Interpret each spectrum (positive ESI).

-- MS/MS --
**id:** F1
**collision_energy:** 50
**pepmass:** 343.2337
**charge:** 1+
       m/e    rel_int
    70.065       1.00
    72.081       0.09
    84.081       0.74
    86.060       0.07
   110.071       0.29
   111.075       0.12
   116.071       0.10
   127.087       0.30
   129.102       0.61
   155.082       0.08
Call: Likely formula C16H30N4O4 ([M+H]+, ion C16H31N4O4+). Class: Carboxylic acids and derivatives. (p = 0.96). Retention time: 11.3 min.
Peak assignments: 155.082 C7H11N2O2+; 129.102 C6H13N2O+; 127.087 C6H11N2O+; 116.071 C5H10NO2+; 110.071 C5H8N3+; 86.060 C4H8NO+; 84.081 C5H10N+; 72.081 C4H10N+; 70.065 C4H8N+
Ranked candidates for C16H30N4O4 [M+H]+: Lys-Val-Pro, CC(C)C(NC(=O)C(N)CCCCN)C(=O)N1CCCC1C(=O)O: 0.38; Val-Lys-Pro, CC(C)C(N)C(=O)NC(CCCCN)C(=O)N1CCCC1C(=O)O: 0.03; not listed: 0.59

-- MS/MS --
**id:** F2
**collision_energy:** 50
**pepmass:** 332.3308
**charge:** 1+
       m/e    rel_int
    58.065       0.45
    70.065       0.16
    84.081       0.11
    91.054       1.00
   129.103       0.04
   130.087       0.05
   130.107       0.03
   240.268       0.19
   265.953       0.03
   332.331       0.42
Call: Ion formula C23H42N+; adduct and structure open. Class: Benzene and substituted derivatives. (p = 1.00). Retention time: 11.3 min.
Peak assignments: 332.331 C23H42N+ precursor; 240.268 C16H34N+; 91.054 C7H7+; 84.081 C5H10N+; 70.065 C4H8N+; 58.065 C3H8N+

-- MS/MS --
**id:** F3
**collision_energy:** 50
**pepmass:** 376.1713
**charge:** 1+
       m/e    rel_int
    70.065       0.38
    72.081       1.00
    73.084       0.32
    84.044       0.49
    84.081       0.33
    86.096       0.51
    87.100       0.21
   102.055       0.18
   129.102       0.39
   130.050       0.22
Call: Likely formula C15H25N3O8 ([M+H]+, ion C15H26N3O8+). (p = 0.96). Retention time: 11.3 min.
Peak assignments: 130.050 C5H8NO3+; 129.102 C6H13N2O+; 102.055 C4H8NO2+; 86.096 C5H12N+; 84.081 C5H10N+; 84.044 C4H6NO+; 72.081 C4H10N+; 70.065 C4H8N+
Ranked candidates for C15H25N3O8 [M+H]+: Val-Glu-Glu, CC(C)C(N)C(=O)NC(CCC(=O)O)C(=O)NC(CCC(=O)O)C(=O)O: 0.19; not listed: 0.81

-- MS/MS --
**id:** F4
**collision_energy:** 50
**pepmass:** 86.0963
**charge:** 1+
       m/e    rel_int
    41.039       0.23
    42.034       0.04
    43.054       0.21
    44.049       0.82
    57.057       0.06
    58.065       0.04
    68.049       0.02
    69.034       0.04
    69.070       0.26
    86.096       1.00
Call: Ion formula C5H12N+; adduct and structure open. (p = 1.00). Retention time: 11.3 min.
Peak assignments: 86.096 C5H12N+ precursor; 69.070 C5H9+; 58.065 C3H8N+; 44.049 C2H6N+; 43.054 C3H7+; 42.034 C2H4N+; 41.039 C3H5+

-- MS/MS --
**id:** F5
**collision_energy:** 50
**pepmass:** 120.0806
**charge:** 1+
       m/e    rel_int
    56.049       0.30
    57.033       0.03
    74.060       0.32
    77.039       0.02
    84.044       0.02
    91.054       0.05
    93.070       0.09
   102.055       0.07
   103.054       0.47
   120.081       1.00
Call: Ion formula C8H10N+; adduct and structure open. May be an in-source fragment. (p = 1.00). Retention time: 11.3 min.
Peak assignments: 120.081 C8H10N+ precursor; 103.054 C8H7+; 93.070 C7H9+; 91.054 C7H7+; 77.039 C6H5+; 56.049 C3H6N+

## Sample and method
Acquired on: Thermo Orbitrap Exploris 240
Run type: pooled QC
Run details: material: Bacterial cells
Data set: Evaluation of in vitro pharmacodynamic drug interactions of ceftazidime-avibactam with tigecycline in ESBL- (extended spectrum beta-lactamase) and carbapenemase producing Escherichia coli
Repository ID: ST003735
